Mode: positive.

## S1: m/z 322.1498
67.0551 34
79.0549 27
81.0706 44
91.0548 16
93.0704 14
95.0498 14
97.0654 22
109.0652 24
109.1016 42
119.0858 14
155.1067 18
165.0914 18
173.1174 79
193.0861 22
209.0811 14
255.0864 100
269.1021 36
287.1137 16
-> Main product ions: 269.1021 C13H17O6+, 255.0864 C12H15O6+, 173.1174 C9H17O3+, 109.1016 C8H13+, 81.0706 C6H9+, 67.0551 C5H7+. C13H24NO8+; most likely C13H20O8 as [M+NH4]+. No structure assigned. Energy setting: 27.5.

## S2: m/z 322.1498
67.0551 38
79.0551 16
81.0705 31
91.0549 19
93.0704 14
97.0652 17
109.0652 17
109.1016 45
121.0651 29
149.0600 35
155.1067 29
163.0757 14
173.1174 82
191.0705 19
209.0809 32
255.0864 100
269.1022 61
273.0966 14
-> Fragment formulas: 255.0864 C12H15O6+, 173.1174 C9H17O3+. C13H24NO8+; most likely C13H20O8 as [M+NH4]+. No structure assigned. Energy setting: 27.5.

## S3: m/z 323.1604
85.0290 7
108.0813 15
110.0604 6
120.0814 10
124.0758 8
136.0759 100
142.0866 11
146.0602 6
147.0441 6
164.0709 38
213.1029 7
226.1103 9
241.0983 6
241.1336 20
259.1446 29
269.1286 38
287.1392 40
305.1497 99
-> Fragment formulas: 305.1497 C16H21N2O4+, 287.1392 C16H19N2O3+, 269.1286 C16H17N2O2+, 136.0759 C8H10NO+. C16H23N2O5+; most likely C16H22N2O5 as [M+H]+. No structure assigned. Energy setting: 27.5.

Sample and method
Species named by the depositors: Canna indica
Instrument: Q Exactive
Study: Reference metabolome of Canna indica, several tissues, redundant spectra removed
